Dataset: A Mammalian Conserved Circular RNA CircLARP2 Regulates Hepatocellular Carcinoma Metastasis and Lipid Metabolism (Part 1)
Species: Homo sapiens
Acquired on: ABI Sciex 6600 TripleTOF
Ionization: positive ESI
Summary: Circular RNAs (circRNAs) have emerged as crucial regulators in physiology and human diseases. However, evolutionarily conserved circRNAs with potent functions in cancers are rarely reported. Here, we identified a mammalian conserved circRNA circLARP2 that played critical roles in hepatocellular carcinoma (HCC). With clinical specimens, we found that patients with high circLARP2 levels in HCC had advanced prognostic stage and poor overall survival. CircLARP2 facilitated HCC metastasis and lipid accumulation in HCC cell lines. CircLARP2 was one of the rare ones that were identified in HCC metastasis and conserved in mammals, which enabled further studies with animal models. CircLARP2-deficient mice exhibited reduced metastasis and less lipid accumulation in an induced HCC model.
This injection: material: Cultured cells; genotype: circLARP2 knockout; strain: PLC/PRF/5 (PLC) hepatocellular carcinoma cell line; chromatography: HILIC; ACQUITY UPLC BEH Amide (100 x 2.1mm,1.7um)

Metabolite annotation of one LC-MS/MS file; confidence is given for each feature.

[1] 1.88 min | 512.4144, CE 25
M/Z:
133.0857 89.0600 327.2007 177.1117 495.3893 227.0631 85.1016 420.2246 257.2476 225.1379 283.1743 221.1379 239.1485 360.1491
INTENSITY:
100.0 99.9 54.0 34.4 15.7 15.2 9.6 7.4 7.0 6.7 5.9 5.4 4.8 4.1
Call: Level 3: related to the [M+NH4]+ ion of Polidocanol, CCCCCCCCCCCCOCCOCCOCCOCCOCCOCCOCCOCCOCCO, with -C4H8O2 (-88.0524 Da). Ion C26H58NO8+, neutral C26H54O8. The scaffold is a hypothesis.
Peak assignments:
- 495.3893 = C26H55O8+ (NH3 lost)
- 327.2007 = C14H31O8+
- 257.2476 = C16H33O2+
- 239.1485 = C10H23O6+
- 221.1379 = C10H21O5+
- 177.1117 = C8H17O4+
- 133.0857 = C6H13O3+
- 89.0600 = C4H9O2+
- 85.1016 = C6H13+

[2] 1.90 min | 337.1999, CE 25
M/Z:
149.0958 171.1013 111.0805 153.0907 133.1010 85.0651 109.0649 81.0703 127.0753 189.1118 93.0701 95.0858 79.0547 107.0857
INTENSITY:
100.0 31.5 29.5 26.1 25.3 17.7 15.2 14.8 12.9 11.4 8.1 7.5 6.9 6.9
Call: The ion is C19H29O5+. Possibly formed in the source.
Peak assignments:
- 189.1118 = C9H17O4+
- 171.1013 = C9H15O3+
- 153.0907 = C9H13O2+
- 149.0958 = C10H13O+
- 133.1010 = C10H13+
- 127.0753 = C7H11O2+
- 111.0805 = C7H11O+
- 109.0649 = C7H9O+
- 107.0857 = C8H11+
- 95.0858 = C7H11+
- 93.0701 = C7H9+
- 85.0651 = C5H9O+
- 81.0703 = C6H9+
- 79.0547 = C6H7+

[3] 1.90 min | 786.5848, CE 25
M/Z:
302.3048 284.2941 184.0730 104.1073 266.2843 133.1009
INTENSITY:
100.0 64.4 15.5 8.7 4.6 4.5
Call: Not annotated.

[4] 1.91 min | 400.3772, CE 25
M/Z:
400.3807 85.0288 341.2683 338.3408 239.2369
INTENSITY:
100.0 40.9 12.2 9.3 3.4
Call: The ion is C24H50NO3+.
Peak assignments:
- 400.3807 = C24H50NO3+ precursor
- 239.2369 = C16H31O+
- 85.0288 = C4H5O2+

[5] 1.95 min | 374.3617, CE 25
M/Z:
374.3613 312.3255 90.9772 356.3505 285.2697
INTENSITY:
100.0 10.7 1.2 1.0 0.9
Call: The ion is C22H48NO3+.
Peak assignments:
- 374.3613 = C22H48NO3+ precursor
- 312.3255 = C20H42NO+ (C2H6O2 lost)

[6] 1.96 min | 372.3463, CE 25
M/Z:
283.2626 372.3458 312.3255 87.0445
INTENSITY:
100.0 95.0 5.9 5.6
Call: Best ion formula, uncertain: C22H46NO3+.
Peak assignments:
- 372.3458 = C22H46NO3+ precursor
- 312.3255 = C20H42NO+ (C2H4O2 lost)
- 283.2626 = C18H35O2+ (C4H11NO lost)
- 87.0445 = C4H7O2+

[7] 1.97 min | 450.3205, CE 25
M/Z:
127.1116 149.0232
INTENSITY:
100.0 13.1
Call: The ion is C26H44NO5+.
Peak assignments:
- 149.0232 = C8H5O3+
- 127.1116 = C8H15O+

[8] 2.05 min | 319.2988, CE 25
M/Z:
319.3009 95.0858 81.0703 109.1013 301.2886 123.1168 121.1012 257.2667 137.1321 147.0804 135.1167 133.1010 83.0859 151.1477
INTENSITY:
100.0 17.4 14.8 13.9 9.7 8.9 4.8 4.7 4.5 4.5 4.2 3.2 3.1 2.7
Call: The ion is C22H39O+. Class: Fatty Acyls.
Peak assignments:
- 319.3009 = C22H39O+ precursor
- 301.2886 = C22H37+ (H2O lost)
- 151.1477 = C11H19+
- 137.1321 = C10H17+
- 135.1167 = C10H15+
- 133.1010 = C10H13+
- 123.1168 = C9H15+
- 121.1012 = C9H13+
- 109.1013 = C8H13+
- 95.0858 = C7H11+
- 83.0859 = C6H11+
- 81.0703 = C6H9+

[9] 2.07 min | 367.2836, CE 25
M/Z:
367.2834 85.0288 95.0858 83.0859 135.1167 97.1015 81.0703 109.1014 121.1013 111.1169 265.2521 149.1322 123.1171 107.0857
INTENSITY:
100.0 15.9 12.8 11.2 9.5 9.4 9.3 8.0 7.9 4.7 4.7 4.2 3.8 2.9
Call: The ion is C22H39O4+.
Peak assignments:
- 367.2834 = C22H39O4+ precursor
- 265.2521 = C18H33O+
- 149.1322 = C11H17+
- 135.1167 = C10H15+
- 123.1171 = C9H15+
- 121.1013 = C9H13+
- 111.1169 = C8H15+
- 109.1014 = C8H13+
- 107.0857 = C8H11+
- 97.1015 = C7H13+
- 95.0858 = C7H11+
- 85.0288 = C4H5O2+
- 83.0859 = C6H11+
- 81.0703 = C6H9+

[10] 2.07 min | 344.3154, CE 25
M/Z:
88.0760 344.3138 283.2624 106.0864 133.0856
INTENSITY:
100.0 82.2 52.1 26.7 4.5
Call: Likely formula C20H41NO3 ([M+H]+, ion C20H42NO3+).
Peak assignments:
- 344.3138 = C20H42NO3+ precursor
- 106.0864 = C4H12NO2+
- 88.0760 = C4H10NO+
Candidates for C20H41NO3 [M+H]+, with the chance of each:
- N,N-bis(2-hydroxyethyl)hexadecanamide, CCCCCCCCCCCCCCCC(=O)N(CCO)CCO (22%)
- 2-(2-hydroxyethylamino)ethyl hexadecanoate, CCCCCCCCCCCCCCCC(=O)OCCNCCO (in silico) (4%)
- something else (74%)

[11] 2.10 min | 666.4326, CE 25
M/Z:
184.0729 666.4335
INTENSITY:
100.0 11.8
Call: The ion is C33H65NO10P+.
Peak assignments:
- 666.4335 = C33H65NO10P+ precursor
- 184.0729 = C5H15NO4P+

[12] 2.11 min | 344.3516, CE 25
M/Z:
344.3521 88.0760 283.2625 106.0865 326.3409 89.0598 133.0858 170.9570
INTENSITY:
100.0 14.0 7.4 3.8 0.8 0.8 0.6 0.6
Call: The ion is C21H46NO2+.
Peak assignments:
- 344.3521 = C21H46NO2+ precursor
- 326.3409 = C21H44NO+ (H2O lost)

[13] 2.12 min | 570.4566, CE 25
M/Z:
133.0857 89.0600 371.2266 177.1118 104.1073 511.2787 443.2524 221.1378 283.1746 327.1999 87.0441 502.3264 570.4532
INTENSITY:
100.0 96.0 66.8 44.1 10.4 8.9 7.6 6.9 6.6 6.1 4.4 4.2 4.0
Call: Likely formula C29H60O9 ([M+NH4]+, ion C29H64NO9+). Class: Organooxygen compounds.
Peak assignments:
- 570.4532 = C29H64NO9+ precursor
- 371.2266 = C16H35O9+
- 283.1746 = C12H27O7+
- 221.1378 = C10H21O5+
- 177.1118 = C8H17O4+
- 133.0857 = C6H13O3+
- 89.0600 = C4H9O2+
- 87.0441 = C4H7O2+
Candidates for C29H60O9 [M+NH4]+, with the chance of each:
- CCCCCCCCCCCC(C)OCCOCCOCCOCCOCCOCCOCCOCCO (26%)
- CCCCCCCCCCCCCOCCOCCOCCOCCOCCOCCOCCOCCO (14%)
- CCCCCCCCCCC(CC)OCCOCCOCCOCCOCCOCCOCCOCCO (in silico) (4%)
- CCCCCCC(CCCCCC)OCCOCCOCCOCCOCCOCCOCCOCCO (in silico) (3%)
- something else (53%)

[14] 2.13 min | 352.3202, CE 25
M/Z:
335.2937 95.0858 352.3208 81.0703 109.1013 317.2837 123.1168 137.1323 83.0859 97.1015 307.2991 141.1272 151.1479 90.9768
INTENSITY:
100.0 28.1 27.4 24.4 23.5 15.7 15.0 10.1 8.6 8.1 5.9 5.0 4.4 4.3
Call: The ion is C22H42NO2+.
Peak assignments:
- 352.3208 = C22H42NO2+ precursor
- 335.2937 = C22H39O2+ (NH3 lost)
- 317.2837 = C22H37O+ (H2O + NH3 lost)
- 307.2991 = C21H39O+ (CH3NO lost)
- 151.1479 = C11H19+
- 141.1272 = C9H17O+
- 137.1323 = C10H17+
- 123.1168 = C9H15+
- 109.1013 = C8H13+
- 97.1015 = C7H13+
- 95.0858 = C7H11+
- 83.0859 = C6H11+
- 81.0703 = C6H9+

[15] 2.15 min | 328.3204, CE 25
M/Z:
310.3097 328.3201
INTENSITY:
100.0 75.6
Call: The ion is C20H42NO2+.
Peak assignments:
- 328.3201 = C20H42NO2+ precursor
- 310.3097 = C20H40NO+ (H2O lost)

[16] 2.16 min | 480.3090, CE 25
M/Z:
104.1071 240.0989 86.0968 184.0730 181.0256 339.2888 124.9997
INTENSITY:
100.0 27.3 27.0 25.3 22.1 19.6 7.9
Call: The ion is C23H47NO7P+.
Peak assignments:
- 339.2888 = C21H39O3+
- 240.0989 = C8H19NO5P+
- 184.0730 = C5H15NO4P+
- 181.0256 = C5H10O5P+
- 124.9997 = C2H6O4P+
- 104.1071 = C5H14NO+
- 86.0968 = C5H12N+

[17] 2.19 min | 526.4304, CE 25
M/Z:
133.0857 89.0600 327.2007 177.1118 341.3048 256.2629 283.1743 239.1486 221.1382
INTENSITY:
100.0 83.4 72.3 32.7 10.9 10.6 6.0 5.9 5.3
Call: Likely formula C27H56O8 ([M+NH4]+, ion C27H60NO8+).
Peak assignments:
- 327.2007 = C14H31O8+
- 256.2629 = C16H34NO+
- 239.1486 = C10H23O6+
Candidates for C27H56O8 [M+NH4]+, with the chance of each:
- CCCCCCCCCCCCCOCCOCCOCCOCCOCCOCCOCCO (19%)
- CCCCCCCCCCCC(C)OCCOCCOCCOCCOCCOCCOCCO (in silico) (10%)
- something else (71%)

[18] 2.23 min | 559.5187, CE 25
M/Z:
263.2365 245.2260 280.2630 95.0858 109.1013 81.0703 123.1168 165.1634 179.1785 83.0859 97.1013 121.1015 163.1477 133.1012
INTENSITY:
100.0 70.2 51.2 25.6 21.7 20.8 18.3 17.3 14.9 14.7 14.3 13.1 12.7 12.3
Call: The ion is C36H67N2O2+.
Peak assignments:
- 280.2630 = C18H34NO+
- 263.2365 = C18H31O+
- 245.2260 = C18H29+
- 165.1634 = C12H21+
- 163.1477 = C12H19+
- 133.1012 = C10H13+
- 123.1168 = C9H15+
- 121.1015 = C9H13+
- 109.1013 = C8H13+
- 97.1013 = C7H13+
- 95.0858 = C7H11+
- 83.0859 = C6H11+
- 81.0703 = C6H9+

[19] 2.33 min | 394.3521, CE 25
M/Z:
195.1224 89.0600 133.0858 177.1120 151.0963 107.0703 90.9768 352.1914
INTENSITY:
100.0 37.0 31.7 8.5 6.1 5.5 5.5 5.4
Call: Likely formula C21H44O5 ([M+NH4]+, ion C21H48NO5+).
Peak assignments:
- 195.1224 = C8H19O5+
- 151.0963 = C6H15O4+
- 107.0703 = C4H11O3+
Candidates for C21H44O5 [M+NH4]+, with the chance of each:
- 2-[2-[2-(2-tridecoxyethoxy)ethoxy]ethoxy]ethanol, CCCCCCCCCCCCCOCCOCCOCCOCCO (13%)
- 2-[2-[2-(2-tridecan-7-yloxyethoxy)ethoxy]ethoxy]ethanol, CCCCCCC(CCCCCC)OCCOCCOCCOCCO (6%)
- CCCCCCCCCCCC(C)OCCOCCOCCOCCO (in silico) (4%)
- something else (77%)

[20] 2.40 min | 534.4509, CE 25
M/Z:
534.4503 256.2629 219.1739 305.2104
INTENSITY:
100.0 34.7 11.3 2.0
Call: Best ion formula, uncertain: C33H60NO4+.
Peak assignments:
- 534.4503 = C33H60NO4+ precursor
- 305.2104 = C19H29O3+
- 256.2629 = C16H34NO+
- 219.1739 = C15H23O+
